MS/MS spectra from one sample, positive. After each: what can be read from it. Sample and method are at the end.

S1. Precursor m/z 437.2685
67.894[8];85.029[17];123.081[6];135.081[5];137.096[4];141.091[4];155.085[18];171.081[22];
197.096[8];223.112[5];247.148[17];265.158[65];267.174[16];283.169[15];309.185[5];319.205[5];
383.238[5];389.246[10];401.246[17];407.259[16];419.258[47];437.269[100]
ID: The ion is C28H37O4+. Likely class: Steroids and steroid derivatives. Retention 10.7 min.
Assigned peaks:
- 85.029 = C4H5O2+
- 123.081 = C8H11O+
- 135.081 = C9H11O+
- 137.096 = C9H13O+
- 141.091 = C8H13O2+
- 155.085 = C12H11+
- 171.081 = C12H11O+
- 197.096 = C14H13O+
- 223.112 = C16H15O+
- 247.148 = C19H19+
- 265.158 = C19H21O+
- 267.174 = C19H23O+
- 283.169 = C19H23O2+
- 309.185 = C21H25O2+
- 319.205 = C23H27O+
- 407.259 = C27H35O3+
- 419.258 = C28H35O3+
- 437.269 = C28H37O4+ precursor

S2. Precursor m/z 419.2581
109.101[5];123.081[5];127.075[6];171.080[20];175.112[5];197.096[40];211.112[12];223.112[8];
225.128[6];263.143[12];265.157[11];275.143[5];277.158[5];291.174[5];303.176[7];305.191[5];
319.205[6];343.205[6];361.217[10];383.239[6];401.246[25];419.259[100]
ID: The ion is C28H35O3+. Retention 11.0 min.
Assigned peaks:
- 109.101 = C8H13+
- 123.081 = C8H11O+
- 127.075 = C7H11O2+
- 171.080 = C12H11O+
- 175.112 = C12H15O+
- 197.096 = C14H13O+
- 211.112 = C15H15O+
- 223.112 = C16H15O+
- 225.128 = C16H17O+
- 263.143 = C19H19O+
- 275.143 = C20H19O+
- 291.174 = C21H23O+
- 305.191 = C22H25O+
- 343.205 = C25H27O+
- 361.217 = C25H29O2+
- 419.259 = C28H35O3+ precursor

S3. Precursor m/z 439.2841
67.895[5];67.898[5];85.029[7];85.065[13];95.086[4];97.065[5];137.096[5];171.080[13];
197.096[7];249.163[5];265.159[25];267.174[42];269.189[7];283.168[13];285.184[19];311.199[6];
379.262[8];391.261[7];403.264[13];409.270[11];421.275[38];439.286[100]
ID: The ion is C28H39O4+. Likely class: Steroids and steroid derivatives. Retention 10.7 min.
Assigned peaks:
- 85.029 = C4H5O2+
- 85.065 = C5H9O+
- 95.086 = C7H11+
- 97.065 = C6H9O+
- 137.096 = C9H13O+
- 171.080 = C12H11O+
- 197.096 = C14H13O+
- 249.163 = C19H21+
- 265.159 = C19H21O+
- 267.174 = C19H23O+
- 285.184 = C19H25O2+
- 379.262 = C26H35O2+
- 403.264 = C28H35O2+
- 421.275 = C28H37O3+
- 439.286 = C28H39O4+ precursor

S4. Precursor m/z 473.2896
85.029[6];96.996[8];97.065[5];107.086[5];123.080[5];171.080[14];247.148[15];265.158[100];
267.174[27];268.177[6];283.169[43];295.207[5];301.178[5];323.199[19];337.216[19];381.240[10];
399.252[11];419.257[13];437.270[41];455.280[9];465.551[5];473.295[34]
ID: The ion is C28H41O6+. Likely class: Steroids and steroid derivatives. Retention 10.8 min.
Assigned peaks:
- 85.029 = C4H5O2+
- 97.065 = C6H9O+
- 107.086 = C8H11+
- 123.080 = C8H11O+
- 171.080 = C12H11O+
- 247.148 = C19H19+
- 265.158 = C19H21O+
- 267.174 = C19H23O+
- 283.169 = C19H23O2+
- 337.216 = C23H29O2+
- 419.257 = C28H35O3+
- 437.270 = C28H37O4+
- 455.280 = C28H39O5+

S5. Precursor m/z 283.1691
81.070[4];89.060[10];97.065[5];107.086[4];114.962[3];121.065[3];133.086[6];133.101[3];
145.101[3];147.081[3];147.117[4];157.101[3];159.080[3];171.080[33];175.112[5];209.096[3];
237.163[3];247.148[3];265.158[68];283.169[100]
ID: The ion is C19H23O2+. Retention 10.9 min.
Assigned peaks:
- 81.070 = C6H9+
- 97.065 = C6H9O+
- 107.086 = C8H11+
- 121.065 = C8H9O+
- 133.101 = C10H13+
- 145.101 = C11H13+
- 147.081 = C10H11O+
- 147.117 = C11H15+
- 157.101 = C12H13+
- 159.080 = C11H11O+
- 171.080 = C12H11O+
- 175.112 = C12H15O+
- 209.096 = C15H13O+
- 237.163 = C18H21+
- 247.148 = C19H19+
- 265.158 = C19H21O+
- 283.169 = C19H23O2+ precursor

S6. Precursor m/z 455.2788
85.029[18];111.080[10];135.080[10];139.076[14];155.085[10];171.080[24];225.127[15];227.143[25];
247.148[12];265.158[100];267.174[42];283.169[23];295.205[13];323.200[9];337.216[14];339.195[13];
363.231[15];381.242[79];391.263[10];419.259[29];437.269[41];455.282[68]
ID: The ion is C28H39O5+. Retention 10.7 min.
Assigned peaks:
- 85.029 = C4H5O2+
- 111.080 = C7H11O+
- 135.080 = C9H11O+
- 139.076 = C8H11O2+
- 155.085 = C12H11+
- 171.080 = C12H11O+
- 225.127 = C16H17O+
- 227.143 = C16H19O+
- 247.148 = C19H19+
- 265.158 = C19H21O+
- 267.174 = C19H23O+
- 283.169 = C19H23O2+
- 295.205 = C21H27O+
- 323.200 = C22H27O2+
- 337.216 = C23H29O2+
- 339.195 = C22H27O3+
- 363.231 = C25H31O2+
- 381.242 = C25H33O3+
- 391.263 = C27H35O2+
- 419.259 = C28H35O3+
- 437.269 = C28H37O4+
- 455.282 = C28H39O5+ precursor

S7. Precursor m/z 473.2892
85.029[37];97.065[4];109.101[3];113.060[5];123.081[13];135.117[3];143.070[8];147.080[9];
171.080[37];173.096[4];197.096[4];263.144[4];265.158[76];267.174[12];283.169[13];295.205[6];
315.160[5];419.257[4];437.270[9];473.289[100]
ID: The ion is C28H41O6+. Likely class: Steroids and steroid derivatives. Retention 11.0 min.
Assigned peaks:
- 85.029 = C4H5O2+
- 97.065 = C6H9O+
- 109.101 = C8H13+
- 113.060 = C6H9O2+
- 123.081 = C8H11O+
- 135.117 = C10H15+
- 143.070 = C7H11O3+
- 147.080 = C10H11O+
- 171.080 = C12H11O+
- 173.096 = C12H13O+
- 197.096 = C14H13O+
- 265.158 = C19H21O+
- 267.174 = C19H23O+
- 283.169 = C19H23O2+
- 295.205 = C21H27O+
- 315.160 = C19H23O4+
- 419.257 = C28H35O3+
- 473.289 = C28H41O6+ precursor

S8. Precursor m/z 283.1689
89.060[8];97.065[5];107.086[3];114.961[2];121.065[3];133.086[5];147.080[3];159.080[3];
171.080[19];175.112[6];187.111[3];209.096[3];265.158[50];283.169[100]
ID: The ion is C19H23O2+. May be an in-source fragment of S6. Retention 10.7 min.
Assigned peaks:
- 97.065 = C6H9O+
- 107.086 = C8H11+
- 121.065 = C8H9O+
- 147.080 = C10H11O+
- 159.080 = C11H11O+
- 171.080 = C12H11O+
- 175.112 = C12H15O+
- 187.111 = C13H15O+
- 209.096 = C15H13O+
- 265.158 = C19H21O+
- 283.169 = C19H23O2+ precursor

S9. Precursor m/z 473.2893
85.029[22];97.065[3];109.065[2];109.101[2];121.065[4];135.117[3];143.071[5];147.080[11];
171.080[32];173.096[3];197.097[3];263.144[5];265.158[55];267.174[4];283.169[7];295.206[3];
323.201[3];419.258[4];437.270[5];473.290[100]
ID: The ion is C28H41O6+. Likely class: Steroids and steroid derivatives. Retention 10.5 min.
Assigned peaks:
- 85.029 = C4H5O2+
- 97.065 = C6H9O+
- 109.065 = C7H9O+
- 109.101 = C8H13+
- 121.065 = C8H9O+
- 135.117 = C10H15+
- 143.071 = C7H11O3+
- 147.080 = C10H11O+
- 171.080 = C12H11O+
- 173.096 = C12H13O+
- 197.097 = C14H13O+
- 265.158 = C19H21O+
- 267.174 = C19H23O+
- 283.169 = C19H23O2+
- 295.206 = C21H27O+
- 323.201 = C22H27O2+
- 419.258 = C28H35O3+
- 473.290 = C28H41O6+ precursor

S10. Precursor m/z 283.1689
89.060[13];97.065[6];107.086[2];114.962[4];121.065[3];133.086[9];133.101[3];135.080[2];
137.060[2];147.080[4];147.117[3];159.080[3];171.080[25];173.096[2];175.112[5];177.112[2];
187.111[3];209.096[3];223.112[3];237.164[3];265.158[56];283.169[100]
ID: The ion is C19H23O2+. Retention 11.1 min.
Assigned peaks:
- 97.065 = C6H9O+
- 107.086 = C8H11+
- 121.065 = C8H9O+
- 133.101 = C10H13+
- 135.080 = C9H11O+
- 137.060 = C8H9O2+
- 147.080 = C10H11O+
- 147.117 = C11H15+
- 159.080 = C11H11O+
- 171.080 = C12H11O+
- 173.096 = C12H13O+
- 175.112 = C12H15O+
- 187.111 = C13H15O+
- 209.096 = C15H13O+
- 223.112 = C16H15O+
- 237.164 = C18H21+
- 265.158 = C19H21O+
- 283.169 = C19H23O2+ precursor

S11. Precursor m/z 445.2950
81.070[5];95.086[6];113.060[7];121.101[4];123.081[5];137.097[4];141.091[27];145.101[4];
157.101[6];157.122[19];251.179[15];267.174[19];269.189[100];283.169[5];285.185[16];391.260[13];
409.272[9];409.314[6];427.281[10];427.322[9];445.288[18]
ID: The ion is C27H41O5+. Retention 10.8 min.
Assigned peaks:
- 81.070 = C6H9+
- 95.086 = C7H11+
- 113.060 = C6H9O2+
- 123.081 = C8H11O+
- 137.097 = C9H13O+
- 141.091 = C8H13O2+
- 145.101 = C11H13+
- 157.101 = C12H13+
- 157.122 = C9H17O2+
- 251.179 = C19H23+
- 267.174 = C19H23O+
- 269.189 = C19H25O+
- 283.169 = C19H23O2+
- 285.185 = C19H25O2+

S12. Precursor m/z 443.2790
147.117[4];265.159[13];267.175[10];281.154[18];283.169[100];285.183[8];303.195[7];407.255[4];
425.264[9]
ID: The ion is C27H39O5+. Likely class: Steroids and steroid derivatives. Retention 10.6 min.
Assigned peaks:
- 147.117 = C11H15+
- 265.159 = C19H21O+
- 267.175 = C19H23O+
- 281.154 = C19H21O2+
- 283.169 = C19H23O2+
- 303.195 = C19H27O3+

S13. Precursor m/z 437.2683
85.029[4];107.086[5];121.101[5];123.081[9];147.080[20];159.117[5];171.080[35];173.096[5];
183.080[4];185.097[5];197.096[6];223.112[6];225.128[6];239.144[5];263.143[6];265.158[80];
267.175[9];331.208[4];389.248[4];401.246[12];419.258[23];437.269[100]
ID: The ion is C28H37O4+. Retention 10.5 min.
Assigned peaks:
- 85.029 = C4H5O2+
- 107.086 = C8H11+
- 123.081 = C8H11O+
- 147.080 = C10H11O+
- 159.117 = C12H15+
- 171.080 = C12H11O+
- 173.096 = C12H13O+
- 183.080 = C13H11O+
- 197.096 = C14H13O+
- 223.112 = C16H15O+
- 225.128 = C16H17O+
- 239.144 = C17H19O+
- 263.143 = C19H19O+
- 265.158 = C19H21O+
- 267.175 = C19H23O+
- 389.248 = C27H33O2+
- 419.258 = C28H35O3+
- 437.269 = C28H37O4+ precursor

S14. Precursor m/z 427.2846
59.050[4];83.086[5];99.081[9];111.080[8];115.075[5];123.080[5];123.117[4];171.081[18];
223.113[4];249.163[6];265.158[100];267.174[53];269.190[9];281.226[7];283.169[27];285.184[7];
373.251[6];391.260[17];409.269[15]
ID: The ion is C27H39O4+. Likely class: Steroids and steroid derivatives. Retention 10.6 min.
Assigned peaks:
- 59.050 = C3H7O+
- 83.086 = C6H11+
- 99.081 = C6H11O+
- 111.080 = C7H11O+
- 115.075 = C6H11O2+
- 123.080 = C8H11O+
- 123.117 = C9H15+
- 171.081 = C12H11O+
- 249.163 = C19H21+
- 265.158 = C19H21O+
- 267.174 = C19H23O+
- 269.190 = C19H25O+
- 281.226 = C21H29+
- 283.169 = C19H23O2+

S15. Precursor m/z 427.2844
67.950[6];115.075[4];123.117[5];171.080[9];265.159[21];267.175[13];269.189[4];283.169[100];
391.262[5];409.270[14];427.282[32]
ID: The ion is C27H39O4+. Likely class: Steroids and steroid derivatives. Retention 11.0 min.
Assigned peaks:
- 115.075 = C6H11O2+
- 123.117 = C9H15+
- 171.080 = C12H11O+
- 265.159 = C19H21O+
- 267.175 = C19H23O+
- 269.189 = C19H25O+
- 283.169 = C19H23O2+
- 391.262 = C27H35O2+
- 427.282 = C27H39O4+ precursor

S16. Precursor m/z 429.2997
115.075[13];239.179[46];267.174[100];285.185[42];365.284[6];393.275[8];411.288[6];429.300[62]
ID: The ion is C27H41O4+. Retention 10.5 min.
Assigned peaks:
- 115.075 = C6H11O2+
- 239.179 = C18H23+
- 267.174 = C19H23O+
- 285.185 = C19H25O2+
- 365.284 = C26H37O+
- 411.288 = C27H39O3+
- 429.300 = C27H41O4+ precursor

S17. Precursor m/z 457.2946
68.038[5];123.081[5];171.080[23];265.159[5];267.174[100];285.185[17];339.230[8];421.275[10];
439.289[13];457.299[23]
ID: The ion is C28H41O5+. Likely class: Steroids and steroid derivatives. Retention 10.7 min.
Assigned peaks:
- 123.081 = C8H11O+
- 171.080 = C12H11O+
- 265.159 = C19H21O+
- 267.174 = C19H23O+
- 285.185 = C19H25O2+
- 421.275 = C28H37O3+
- 457.299 = C28H41O5+ precursor

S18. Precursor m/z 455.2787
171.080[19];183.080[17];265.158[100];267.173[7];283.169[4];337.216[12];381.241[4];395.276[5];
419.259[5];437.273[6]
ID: The ion is C28H39O5+. Likely class: Steroids and steroid derivatives. Retention 10.9 min.
Assigned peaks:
- 171.080 = C12H11O+
- 183.080 = C13H11O+
- 265.158 = C19H21O+
- 267.173 = C19H23O+
- 283.169 = C19H23O2+
- 337.216 = C23H29O2+
- 381.241 = C25H33O3+

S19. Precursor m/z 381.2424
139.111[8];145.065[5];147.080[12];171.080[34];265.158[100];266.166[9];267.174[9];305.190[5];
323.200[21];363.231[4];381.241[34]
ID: The ion is C25H33O3+. Retention 11.0 min.
Assigned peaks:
- 139.111 = C9H15O+
- 145.065 = C10H9O+
- 147.080 = C10H11O+
- 171.080 = C12H11O+
- 265.158 = C19H21O+
- 267.174 = C19H23O+
- 305.190 = C22H25O+
- 323.200 = C22H27O2+
- 363.231 = C25H31O2+
- 381.241 = C25H33O3+ precursor

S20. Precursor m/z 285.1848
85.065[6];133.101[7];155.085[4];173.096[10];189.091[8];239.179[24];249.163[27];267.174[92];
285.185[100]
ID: The ion is C19H25O2+. Retention 11.1 min.
Assigned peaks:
- 85.065 = C5H9O+
- 133.101 = C10H13+
- 155.085 = C12H11+
- 173.096 = C12H13O+
- 189.091 = C12H13O2+
- 239.179 = C18H23+
- 249.163 = C19H21+
- 267.174 = C19H23O+
- 285.185 = C19H25O2+ precursor

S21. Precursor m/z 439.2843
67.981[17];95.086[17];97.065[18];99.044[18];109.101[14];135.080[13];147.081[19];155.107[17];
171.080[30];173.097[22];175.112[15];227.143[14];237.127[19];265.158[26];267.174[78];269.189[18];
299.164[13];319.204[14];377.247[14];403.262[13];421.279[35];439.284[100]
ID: The ion is C28H39O4+. Likely class: Steroids and steroid derivatives. Retention 10.9 min.
Assigned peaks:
- 95.086 = C7H11+
- 97.065 = C6H9O+
- 99.044 = C5H7O2+
- 109.101 = C8H13+
- 135.080 = C9H11O+
- 147.081 = C10H11O+
- 155.107 = C9H15O2+
- 171.080 = C12H11O+
- 173.097 = C12H13O+
- 175.112 = C12H15O+
- 227.143 = C16H19O+
- 237.127 = C17H17O+
- 265.158 = C19H21O+
- 267.174 = C19H23O+
- 299.164 = C19H23O3+
- 377.247 = C26H33O2+
- 403.262 = C28H35O2+
- 439.284 = C28H39O4+ precursor

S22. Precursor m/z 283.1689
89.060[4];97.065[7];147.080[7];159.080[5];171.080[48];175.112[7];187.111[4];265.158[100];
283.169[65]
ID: The ion is C19H23O2+. Retention 10.5 min.
Assigned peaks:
- 97.065 = C6H9O+
- 147.080 = C10H11O+
- 159.080 = C11H11O+
- 171.080 = C12H11O+
- 175.112 = C12H15O+
- 187.111 = C13H15O+
- 265.158 = C19H21O+
- 283.169 = C19H23O2+ precursor

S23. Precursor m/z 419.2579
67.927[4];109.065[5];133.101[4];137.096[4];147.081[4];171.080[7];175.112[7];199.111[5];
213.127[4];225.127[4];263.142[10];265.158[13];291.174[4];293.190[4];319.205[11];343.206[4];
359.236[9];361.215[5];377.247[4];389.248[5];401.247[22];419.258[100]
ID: Tentative composition C28H35O3+. Retention 10.6 min.
Assigned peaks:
- 109.065 = C7H9O+
- 133.101 = C10H13+
- 137.096 = C9H13O+
- 147.081 = C10H11O+
- 171.080 = C12H11O+
- 175.112 = C12H15O+
- 199.111 = C14H15O+
- 213.127 = C15H17O+
- 225.127 = C16H17O+
- 263.142 = C19H19O+
- 265.158 = C19H21O+
- 291.174 = C21H23O+
- 293.190 = C21H25O+
- 319.205 = C23H27O+
- 343.206 = C25H27O+
- 359.236 = C26H31O+
- 361.215 = C25H29O2+
- 377.247 = C26H33O2+
- 389.248 = C27H33O2+
- 401.247 = C28H33O2+
- 419.258 = C28H35O3+ precursor

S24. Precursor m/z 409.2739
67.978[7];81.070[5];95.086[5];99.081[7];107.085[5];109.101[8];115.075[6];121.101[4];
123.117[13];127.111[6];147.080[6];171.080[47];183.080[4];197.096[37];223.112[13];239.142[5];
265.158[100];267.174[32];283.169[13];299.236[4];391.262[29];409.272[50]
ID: The ion is C27H37O3+. Likely class: Steroids and steroid derivatives. Retention 10.9 min.
Assigned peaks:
- 81.070 = C6H9+
- 95.086 = C7H11+
- 99.081 = C6H11O+
- 107.085 = C8H11+
- 109.101 = C8H13+
- 115.075 = C6H11O2+
- 123.117 = C9H15+
- 127.111 = C8H15O+
- 147.080 = C10H11O+
- 171.080 = C12H11O+
- 183.080 = C13H11O+
- 197.096 = C14H13O+
- 223.112 = C16H15O+
- 239.142 = C17H19O+
- 265.158 = C19H21O+
- 267.174 = C19H23O+
- 283.169 = C19H23O2+
- 299.236 = C21H31O+
- 391.262 = C27H35O2+
- 409.272 = C27H37O3+ precursor

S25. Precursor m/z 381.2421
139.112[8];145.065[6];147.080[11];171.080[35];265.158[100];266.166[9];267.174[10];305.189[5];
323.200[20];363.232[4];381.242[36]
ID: The ion is C25H33O3+. Retention 10.5 min.
Assigned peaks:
- 139.112 = C9H15O+
- 145.065 = C10H9O+
- 147.080 = C10H11O+
- 171.080 = C12H11O+
- 265.158 = C19H21O+
- 267.174 = C19H23O+
- 305.189 = C22H25O+
- 323.200 = C22H27O2+
- 363.232 = C25H31O2+
- 381.242 = C25H33O3+ precursor

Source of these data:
Source: Solanum capsicoides
Mass spectrometer: Q Exactive Plus
Preparation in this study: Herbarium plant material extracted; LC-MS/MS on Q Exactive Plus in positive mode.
Run details: material: herbarium plant specimen; method: positive mode, Q Exactive Plus
Dataset: RFA Herbarium Solanum samples 2018
